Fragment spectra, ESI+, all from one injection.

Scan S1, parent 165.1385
56.965 -> 5
120.081 -> 100 "C8H10N+ (C2H7N lost)"
123.044 -> 8
165.138 -> 21 "C10H17N2+ (precursor)"
Result: C10H17N2+; most likely C10H16N2 as [M+H]+. No structure assigned. Observed at 34 s.
Candidates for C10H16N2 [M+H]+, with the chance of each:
2-[(dimethylamino)methyl]-3-methylaniline, Cc1cccc(N)c1CN(C)C (11%)
2-[(dimethylamino)methyl]-5-methylaniline, Cc1ccc(CN(C)C)c(N)c1 (4%)
none of these (85%)

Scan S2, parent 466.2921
60.081 -> 5 "C3H10N+"
86.096 -> 21 "C5H12N+"
104.107 -> 95 "C5H14NO+"
125.000 -> 6 "C2H6O4P+"
184.073 -> 100 "C5H15NO4P+"
448.281 -> 5 "C22H43NO6P+ (H2O lost)"
466.293 -> 13 "C22H45NO7P+ (precursor)"
Result: lysophosphatidylcholine; LPC 14:1; C22H44NO7P; [M+H]+. Observed at 317 s.

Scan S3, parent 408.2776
69.070 -> 8 "C5H9+"
81.070 -> 8 "C6H9+"
83.086 -> 5 "C6H11+"
92.016 -> 27 "C2H6NOS+"
95.086 -> 4 "C7H11+"
97.101 -> 7 "C7H13+"
110.027 -> 100 "C2H8NO2S+"
336.235 -> 8 "C20H34NOS+ (H8O4 lost)"
354.245 -> 14 "C20H36NO2S+ (3 H2O lost)"
372.256 -> 35 "C20H38NO3S+ (2 H2O lost)"
408.278 -> 24 "C20H42NO5S+ (precursor)"
Result: C20H42NO5S+; most likely C20H41NO5S as [M+H]+. No structure assigned. Observed at 285 s.

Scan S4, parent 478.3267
71.086 -> 3 "C5H11+"
81.070 -> 3 "C6H9+"
83.060 -> 3 "C4H7N2+"
91.054 -> 4 "C7H7+"
95.060 -> 5 "C5H7N2+"
110.071 -> 65 "C5H8N3+"
112.087 -> 7 "C5H10N3+"
133.101 -> 4 "C10H13+"
156.077 -> 35 "C6H10N3O2+"
432.321 -> 21 "C25H42N3O3+ (CH2O2 lost)"
478.327 -> 100 "C26H44N3O5+ (precursor)"
Result: C26H44N3O5+; most likely C26H43N3O5 as [M+H]+. No structure assigned. Observed at 265 s.

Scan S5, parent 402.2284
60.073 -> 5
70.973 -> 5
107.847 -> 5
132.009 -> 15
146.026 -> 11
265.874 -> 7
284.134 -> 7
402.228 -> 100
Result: Unassigned. Observed at 257 s.

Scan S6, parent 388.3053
58.066 -> 13 "C3H8N+"
74.060 -> 6 "C3H8NO+"
81.070 -> 6 "C6H9+"
86.060 -> 58 "C4H8NO+"
88.076 -> 17 "C4H10NO+"
90.055 -> 11 "C3H8NO2+"
95.085 -> 7 "C7H11+"
102.055 -> 14 "C4H8NO2+"
104.071 -> 7 "C4H10NO2+"
132.065 -> 100 "C5H10NO3+"
294.279 -> 4 "C19H36NO+ (C2H6O4 lost)"
324.289 -> 11 "C20H38NO2+ (CH2O2 + H2O lost)"
342.300 -> 9 "C20H40NO3+ (CH2O2 lost)"
352.284 -> 6 "C21H38NO3+ (2 H2O lost)"
370.295 -> 17 "C21H40NO4+ (H2O lost)"
388.305 -> 49 "C21H42NO5+ (precursor)"
Result: C21H42NO5+; most likely C21H41NO5 as [M+H]+. No structure assigned. Observed at 337 s.

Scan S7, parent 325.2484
69.070 -> 5 "C5H9+"
112.075 -> 8 "C6H10NO+"
126.091 -> 34 "C7H12NO+"
143.118 -> 10 "C7H15N2O+"
154.122 -> 4 "C9H16NO+"
194.154 -> 9 "C12H20NO+"
222.185 -> 100 "C14H24NO+"
307.237 -> 7 "C18H31N2O2+ (H2O lost)"
325.248 -> 55 "C18H33N2O3+ (precursor)"
Result: The ion is C18H33N2O3+. Observed at 240 s.

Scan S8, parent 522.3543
86.096 -> 17 "C5H12N+"
104.107 -> 100 "C5H14NO+"
125.000 -> 7 "C2H6O4P+"
184.073 -> 18 "C5H15NO4P+"
504.344 -> 5 "C26H51NO6P+ (H2O lost)"
522.354 -> 8 "C26H53NO7P+ (precursor)"
Result: The ion is C26H53NO7P+. Class: Glycerophospholipids. Observed at 320 s.

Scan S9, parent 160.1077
55.055 -> 4 "C4H7+"
59.049 -> 12 "C3H7O+"
60.081 -> 14 "C3H10N+"
101.060 -> 100 "C5H9O2+ (CH5N3 lost)"
113.963 -> 9
116.047 -> 6
118.086 -> 5 "C5H12NO2+ (CH2N2 lost)"
132.080 -> 5
160.108 -> 35 "C6H14N3O2+ (precursor)"
Result: C6H14N3O2+; most likely C6H13N3O2 as [M+H]+. No structure assigned. Class: Carboxylic acids and derivatives. Observed at 27 s.
Candidates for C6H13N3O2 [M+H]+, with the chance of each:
Guanidinobutyric acid methyl ester, COC(=O)CCCNC(=N)N (47%)
none of these (53%)

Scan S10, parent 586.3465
51.068 -> 4
86.096 -> 17 "C5H12N+"
104.107 -> 100 "C5H14NO+"
146.982 -> 13 "C2H5NaO4P+"
523.448 -> 6
527.274 -> 23 "C25H45NaO8P+ (C3H9N lost)"
557.003 -> 6
Result: C28H54NNaO8P+; most likely C28H54NO8P as [M+Na]+. No structure assigned. Class: Glycerophospholipids. Observed at 323 s.

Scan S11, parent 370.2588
58.066 -> 9 "C3H8N+"
76.039 -> 6 "C2H6NO2+"
79.054 -> 7 "C6H7+"
88.969 -> 5
93.070 -> 6 "C7H9+"
105.070 -> 5 "C8H9+"
107.085 -> 17 "C8H11+"
114.055 -> 11 "C5H8NO2+"
121.101 -> 26 "C9H13+"
131.085 -> 12 "C10H11+"
140.070 -> 16 "C7H10NO2+"
149.096 -> 21 "C10H13O+"
196.133 -> 15 "C11H18NO2+"
242.138 -> 100 "C12H20NO4+"
347.152 -> 6
Result: Tentative composition C20H36NO5+. Observed at 268 s.

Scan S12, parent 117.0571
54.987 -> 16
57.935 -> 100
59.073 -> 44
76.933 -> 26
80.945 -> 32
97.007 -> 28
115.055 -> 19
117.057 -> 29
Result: Unknown. Observed at 72 s.

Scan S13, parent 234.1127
84.081 -> 24 "C5H10N+"
112.076 -> 100 "C6H10NO+"
140.070 -> 23 "C7H10NO2+ (C6H6O lost)"
234.112 -> 29 "C13H16NO3+ (precursor)"
Result: C13H16NO3+; most likely C13H15NO3 as [M+H]+. No structure assigned. Class: Organooxygen compounds. Observed at 182 s.
Candidates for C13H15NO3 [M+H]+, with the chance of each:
1-[2-(4-hydroxyphenyl)-2-oxoethyl]piperidin-2-one, O=C(CN1CCCCC1=O)c1ccc(O)cc1 (50%)
1-[2-(2-hydroxyphenyl)-2-oxoethyl]piperidin-2-one, O=C(CN1CCCCC1=O)c1ccccc1O (16%)
none of these (34%)

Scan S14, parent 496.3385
86.096 -> 9 "C5H12N+"
104.107 -> 100 "C5H14NO+"
184.073 -> 18 "C5H15NO4P+"
478.326 -> 10
Result: The ion is C24H51NO7P+. Class: Glycerophospholipids. Observed at 286 s.

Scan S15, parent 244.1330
75.108 -> 7
86.060 -> 12 "C4H8NO+"
98.060 -> 25 "C5H8NO+"
117.070 -> 12 "C9H9+"
131.085 -> 12 "C10H11+"
133.101 -> 10 "C10H13+"
138.091 -> 50 "C8H12NO+"
138.100 -> 10
141.822 -> 9
159.117 -> 16 "C12H15+ (C3H3NO2 lost)"
171.117 -> 47 "C13H15+ (C2H3NO2 lost)"
172.112 -> 26 "C12H14N+ (C3H4O2 lost)"
189.029 -> 10
198.128 -> 88 "C14H16N+ (CH2O2 lost)"
244.133 -> 100 "C15H18NO2+ (precursor)"
Result: The ion is C15H18NO2+. Class: Carboxylic acids and derivatives. Observed at 316 s.
Candidates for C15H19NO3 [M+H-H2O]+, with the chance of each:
Ximoprofen, CC(C(=O)O)c1ccc(C2CCCC(=NO)C2)cc1 (44%)
none of these (56%)

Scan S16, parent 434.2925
67.054 -> 7 "C5H7+"
81.070 -> 13 "C6H9+"
92.016 -> 30 "C2H6NOS+"
93.070 -> 5 "C7H9+"
95.086 -> 12 "C7H11+"
109.101 -> 6 "C8H13+"
110.027 -> 100 "C2H8NO2S+"
121.101 -> 5 "C9H13+"
135.117 -> 5 "C10H15+"
380.262 -> 8 "C22H38NO2S+ (3 H2O lost)"
398.272 -> 49 "C22H40NO3S+ (2 H2O lost)"
416.284 -> 6
434.297 -> 20 "C22H44NO5S+ (precursor)"
Result: The ion is C22H44NO5S+. Observed at 303 s.

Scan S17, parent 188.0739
140.053 -> 13 "C7H10NS+ (CH4O2 lost)"
170.063 -> 100 "C8H12NOS+ (H2O lost)"
188.074 -> 10 "C8H14NO2S+ (precursor)"
Result: C8H14NO2S+; most likely C8H13NO2S as [M+H]+. No structure assigned. Class: Azoles. Observed at 43 s.

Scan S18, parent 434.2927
81.070 -> 4 "C6H9+"
92.016 -> 22 "C2H6NOS+"
95.085 -> 5 "C7H11+"
110.027 -> 100 "C2H8NO2S+"
416.283 -> 28 "C22H42NO4S+ (H2O lost)"
434.294 -> 15 "C22H44NO5S+ (precursor)"
Result: The ion is C22H44NO5S+. Class: Fatty Acyls. Observed at 330 s.

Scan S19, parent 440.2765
60.081 -> 5 "C3H10N+"
86.096 -> 19 "C5H12N+"
104.107 -> 98 "C5H14NO+"
125.000 -> 7 "C2H6O4P+"
184.073 -> 100 "C5H15NO4P+"
422.266 -> 7 "C20H41NO6P+ (H2O lost)"
440.276 -> 14 "C20H43NO7P+ (precursor)"
Result: Lipid: LPC 12:0 (C20H42NO7P, [M+H]+). Observed at 303 s.

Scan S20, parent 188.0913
82.065 -> 7 "C5H8N+"
124.076 -> 6 "C7H10NO+ (CH2O2 + H2O lost)"
128.070 -> 100 "C6H10NO2+ (C2H4O2 lost)"
142.086 -> 43 "C7H12NO2+ (CH2O2 lost)"
188.091 -> 60 "C8H14NO4+ (precursor)"
Result: C8H14NO4+; most likely C8H13NO4 as [M+H]+. No structure assigned. Class: Carboxylic acids and derivatives. Observed at 22 s.
Candidates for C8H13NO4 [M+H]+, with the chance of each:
1-(2-carboxyethyl)pyrrolidine-2-carboxylic acid, O=C(O)CCN1CCCC1C(=O)O (50%)
none of these (50%)

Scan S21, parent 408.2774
92.016 -> 24 "C2H6NOS+"
95.085 -> 5 "C7H11+"
108.011 -> 4 "C2H6NO2S+"
110.027 -> 100 "C2H8NO2S+"
372.256 -> 13 "C20H38NO3S+ (2 H2O lost)"
390.267 -> 31 "C20H40NO4S+ (H2O lost)"
Result: C20H42NO5S+; most likely C20H41NO5S as [M+H]+. No structure assigned. Class: Fatty Acyls. Observed at 320 s.

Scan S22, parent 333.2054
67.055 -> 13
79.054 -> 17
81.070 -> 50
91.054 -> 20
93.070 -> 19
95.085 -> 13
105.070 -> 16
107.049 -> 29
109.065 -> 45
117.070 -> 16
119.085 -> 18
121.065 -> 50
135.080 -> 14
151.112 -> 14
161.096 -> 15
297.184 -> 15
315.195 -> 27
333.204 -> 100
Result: Unassigned. Observed at 289 s.

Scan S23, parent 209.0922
64.040 -> 2 "CH6NO2+"
82.065 -> 4 "C5H8N+"
95.049 -> 3 "C6H7O+"
98.060 -> 3 "C5H8NO+"
124.076 -> 16 "C7H10NO+ (C3H3NO2 lost)"
152.071 -> 15 "C8H10NO2+ (C2H3NO lost)"
163.087 -> 3 "C9H11N2O+ (CH2O2 lost)"
168.065 -> 37 "C8H10NO3+ (C2H3N lost)"
181.097 -> 50 "C9H13N2O2+ (CO lost)"
209.092 -> 100 "C10H13N2O3+ (precursor)"
Result: Tentative composition C10H13N2O3+. Observed at 156 s.

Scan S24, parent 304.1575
69.070 -> 16 "C5H9+"
79.054 -> 4 "C6H7+"
92.016 -> 6 "C2H6NOS+"
93.070 -> 4 "C7H9+"
107.086 -> 4 "C8H11+"
110.027 -> 10 "C2H8NO2S+"
111.117 -> 5 "C8H15+"
134.027 -> 60 "C4H8NO2S+"
135.117 -> 15 "C10H15+"
137.132 -> 4 "C10H17+"
146.027 -> 80 "C5H8NO2S+"
178.158 -> 12 "C12H20N+"
180.175 -> 4 "C12H22N+"
244.136 -> 100 "C12H22NO2S+ (C2H4O2 lost)"
286.148 -> 9 "C14H24NO3S+ (H2O lost)"
304.157 -> 43 "C14H26NO4S+ (precursor)"
Result: The ion is C14H26NO4S+. Observed at 239 s.

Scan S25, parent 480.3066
60.081 -> 6 "C3H10N+"
86.096 -> 17 "C5H12N+"
104.107 -> 83 "C5H14NO+"
125.000 -> 6 "C2H6O4P+"
184.073 -> 100 "C5H15NO4P+"
462.296 -> 7
480.308 -> 10 "C23H47NO7P+ (precursor)"
Result: [M+H]+ of LPC 15:1, C23H46NO7P (rule-based lipid annotation). Observed at 334 s.

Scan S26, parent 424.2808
85.029 -> 4 "C4H5O2+"
95.060 -> 10 "C5H7N2+"
110.071 -> 50 "C5H8N3+"
112.087 -> 5 "C5H10N3+"
156.077 -> 26 "C6H10N3O2+"
175.834 -> 4
288.145 -> 4
334.966 -> 4
378.275 -> 21 "C21H36N3O3+ (CH2O2 lost)"
408.404 -> 5
424.280 -> 100 "C22H38N3O5+ (precursor)"
Result: C22H38N3O5+; most likely C22H37N3O5 as [M+H]+. No structure assigned. Observed at 218 s.
Candidates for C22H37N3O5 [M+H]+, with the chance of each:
O=C(O)CCCCCCCCCCCCCCC(=O)NC(Cc1cnc[nH]1)C(=O)O (in silico) (20%)
none of these (80%)

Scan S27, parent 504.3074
62.060 -> 37 "C2H8NO+"
67.054 -> 33 "C5H7+"
69.070 -> 9 "C5H9+"
72.081 -> 11 "C4H10N+"
79.054 -> 15 "C6H7+"
81.070 -> 42 "C6H9+"
83.086 -> 13 "C6H11+"
93.070 -> 15 "C7H9+"
95.085 -> 41 "C7H11+"
109.101 -> 22 "C8H13+"
119.086 -> 8 "C9H11+"
121.101 -> 29 "C9H13+"
135.117 -> 18 "C10H15+"
145.101 -> 9 "C11H13+"
216.062 -> 8 "C5H15NO6P+"
271.242 -> 38 "C20H31+"
332.294 -> 12 "C22H38NO+"
363.289 -> 100 "C23H39O3+"
Result: lysophosphatidylethanolamine; LPE 20:3; C25H46NO7P; [M+H]+. Observed at 336 s.

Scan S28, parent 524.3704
60.081 -> 4 "C3H10N+"
86.096 -> 11 "C5H12N+"
104.107 -> 100 "C5H14NO+"
125.000 -> 5 "C2H6O4P+"
184.073 -> 17 "C5H15NO4P+"
506.361 -> 10 "C26H53NO6P+ (H2O lost)"
Result: The ion is C26H55NO7P+. Class: Glycerophospholipids. Observed at 310 s.

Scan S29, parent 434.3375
79.936 -> 5
95.060 -> 38 "C5H7N2+"
110.027 -> 7
112.087 -> 53 "C5H10N3+"
113.071 -> 7 "C5H9N2O+"
244.766 -> 7
357.968 -> 6
434.338 -> 100 "C25H44N3O3+ (precursor)"
Result: The ion is C25H44N3O3+. Observed at 258 s.

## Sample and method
Source given for the study: environmental samples
MS platform: Q Exactive
Study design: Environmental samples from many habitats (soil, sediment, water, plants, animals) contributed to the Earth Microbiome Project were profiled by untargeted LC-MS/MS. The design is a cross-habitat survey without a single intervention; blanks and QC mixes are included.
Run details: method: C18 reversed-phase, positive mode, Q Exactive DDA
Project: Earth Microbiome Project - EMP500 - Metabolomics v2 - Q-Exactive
